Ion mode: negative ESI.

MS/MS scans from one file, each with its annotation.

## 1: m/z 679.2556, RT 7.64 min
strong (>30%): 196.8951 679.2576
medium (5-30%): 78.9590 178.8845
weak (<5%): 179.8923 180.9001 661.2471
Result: No annotation.

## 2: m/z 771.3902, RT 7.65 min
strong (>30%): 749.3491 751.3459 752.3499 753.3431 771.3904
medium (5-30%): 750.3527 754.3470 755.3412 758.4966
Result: Unknown.

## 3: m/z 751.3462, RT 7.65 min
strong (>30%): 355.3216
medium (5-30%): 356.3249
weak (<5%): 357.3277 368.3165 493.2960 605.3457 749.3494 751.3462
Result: No confident match or formula.

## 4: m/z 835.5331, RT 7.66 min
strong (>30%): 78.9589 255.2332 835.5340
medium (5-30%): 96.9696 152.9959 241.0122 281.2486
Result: Lipid: PI 16:0_18:1 (C43H81O13P, [M-H]-).
Peaks:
- 78.9589 O3P-
- 96.9696 H2O4P-
- 152.9959 C3H6O5P-
- 241.0122 C6H10O8P-
- 255.2332 C16H31O2-
- 281.2486 C18H33O2-
- 835.5340 precursor

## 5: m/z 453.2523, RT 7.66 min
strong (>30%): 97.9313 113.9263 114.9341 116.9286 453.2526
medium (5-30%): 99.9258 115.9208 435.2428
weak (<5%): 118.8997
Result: No confident match or formula.

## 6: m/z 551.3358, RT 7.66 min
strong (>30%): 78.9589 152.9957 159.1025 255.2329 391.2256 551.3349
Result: The ion is C27H52O9P-. Class: Glycerophospholipids. Estimated probability 1.00.
Peaks:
- 78.9589 O3P-
- 152.9957 C3H6O5P-
- 159.1025 C8H15O3-
- 255.2329 C16H31O2-
- 391.2256 C19H36O6P-
- 551.3349 precursor

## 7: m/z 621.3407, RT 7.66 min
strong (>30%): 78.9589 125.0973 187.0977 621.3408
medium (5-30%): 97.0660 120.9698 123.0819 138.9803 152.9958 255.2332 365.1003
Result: C30H54O11P-; most likely C30H55O11P as [M-H]-. No structure assigned. Class: Glycerophospholipids. Estimated probability 0.97.
Peaks:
- 78.9589 O3P-
- 97.0660 C6H9O-
- 120.9698 C2H2O4P-
- 123.0819 C8H11O-
- 125.0973 C8H13O-
- 138.9803 C2H4O5P-
- 152.9958 C3H6O5P-
- 187.0977 C9H15O4-
- 255.2332 C16H31O2-
- 365.1003 C14H22O9P-
- 621.3408 precursor

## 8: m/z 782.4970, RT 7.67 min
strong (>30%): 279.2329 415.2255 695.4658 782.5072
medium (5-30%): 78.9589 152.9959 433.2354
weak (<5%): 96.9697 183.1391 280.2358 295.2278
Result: phosphatidylserine; PS 18:2_18:2; C42H74NO10P; [M-H]-.
Peaks:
- 78.9589 O3P-
- 152.9959 C3H6O5P-
- 279.2329 C18H31O2-
- 415.2255 C21H36O6P-
- 433.2354 C21H38O7P-
- 695.4658 C39H68O8P- loss of C3H5NO2
- 782.5072 precursor

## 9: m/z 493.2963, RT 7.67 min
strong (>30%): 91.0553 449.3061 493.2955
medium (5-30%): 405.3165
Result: C31H41O5-; most likely C31H42O5 as [M-H]-. No structure assigned. Estimated probability 0.97.
Peaks:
- 91.0553 C7H7-
- 405.3165 C29H41O- loss of C2O4
- 449.3061 C30H41O3- loss of CO2
- 493.2955 precursor

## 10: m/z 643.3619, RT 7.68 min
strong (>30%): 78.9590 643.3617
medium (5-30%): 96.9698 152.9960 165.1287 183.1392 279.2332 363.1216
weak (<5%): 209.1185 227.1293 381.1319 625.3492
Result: C33H56O10P-; most likely C33H57O10P as [M-H]-. No structure assigned. Class: Glycerophospholipids. Estimated probability 0.94.
Peaks:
- 78.9590 O3P-
- 96.9698 H2O4P-
- 152.9960 C3H6O5P-
- 165.1287 C11H17O-
- 183.1392 C11H19O2-
- 279.2332 C18H31O2-
- 363.1216 C15H24O8P-
- 643.3617 precursor

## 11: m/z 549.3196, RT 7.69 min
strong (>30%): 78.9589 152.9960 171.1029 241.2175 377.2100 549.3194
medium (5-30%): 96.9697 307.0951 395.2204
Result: The ion is C27H50O9P-. Class: Glycerophospholipids. Estimated probability 0.99.
Peaks:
- 78.9589 O3P-
- 96.9697 H2O4P-
- 152.9960 C3H6O5P-
- 171.1029 C9H15O3-
- 241.2175 C15H29O2-
- 307.0951 C12H20O7P-
- 377.2100 C18H34O6P-
- 395.2204 C18H36O7P-
- 549.3194 precursor

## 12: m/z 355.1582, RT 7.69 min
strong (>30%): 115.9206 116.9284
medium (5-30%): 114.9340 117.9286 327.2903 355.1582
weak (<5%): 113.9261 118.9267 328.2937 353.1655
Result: No confident match or formula.

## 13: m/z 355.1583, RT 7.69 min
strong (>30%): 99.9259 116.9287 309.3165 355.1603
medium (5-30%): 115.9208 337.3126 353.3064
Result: Not annotated.

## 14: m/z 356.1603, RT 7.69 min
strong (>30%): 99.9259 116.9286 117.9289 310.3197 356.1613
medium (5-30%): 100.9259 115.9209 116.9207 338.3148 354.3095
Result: No annotation.

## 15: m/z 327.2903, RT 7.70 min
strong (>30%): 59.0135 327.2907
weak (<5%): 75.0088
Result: The ion is C20H39O3-. Estimated probability 0.97.
Peaks:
- 59.0135 C2H3O2-
- 75.0088 C2H3O3-
- 327.2907 precursor

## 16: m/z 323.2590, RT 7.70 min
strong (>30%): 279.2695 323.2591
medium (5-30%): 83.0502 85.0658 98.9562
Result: C20H35O3-; most likely C20H36O3 as [M-H]-. No structure assigned. Estimated probability 0.99.
Peaks:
- 83.0502 C5H7O-
- 85.0658 C5H9O-
- 279.2695 C19H35O- loss of CO2
- 323.2591 precursor

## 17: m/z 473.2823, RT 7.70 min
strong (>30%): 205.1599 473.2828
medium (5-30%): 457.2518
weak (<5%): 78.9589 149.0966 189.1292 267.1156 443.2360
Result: C28H42O4P-; most likely C28H43O4P as [M-H]-. No structure assigned. Estimated probability 0.99.
Peaks:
- 78.9589 O3P-
- 205.1599 C14H21O-
- 267.1156 C14H20O3P-
- 457.2518 C27H38O4P- loss of CH4
- 473.2828 precursor
Structure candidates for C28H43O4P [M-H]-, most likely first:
- bis(2,4-ditert-butylphenyl) hydrogen phosphate, CC(C)(C)c1ccc(OP(=O)(O)Oc2ccc(C(C)(C)C)cc2C(C)(C)C)c(C(C)(C)C)c1 (0.44)
- bis(3,5-ditert-butyl-4-hydroxyphenyl)phosphinic acid, CC(C)(C)c1cc(P(=O)(O)c2cc(C(C)(C)C)c(O)c(C(C)(C)C)c2)cc(C(C)(C)C)c1O (0.11)
- bis(3,5-ditert-butylphenyl) hydrogen phosphate, CC(C)(C)c1cc(OP(=O)(O)Oc2cc(C(C)(C)C)cc(C(C)(C)C)c2)cc(C(C)(C)C)c1 (0.04)
- none of these (0.41)

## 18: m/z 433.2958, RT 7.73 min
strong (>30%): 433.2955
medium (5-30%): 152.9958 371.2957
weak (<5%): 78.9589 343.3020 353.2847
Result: Unassigned.
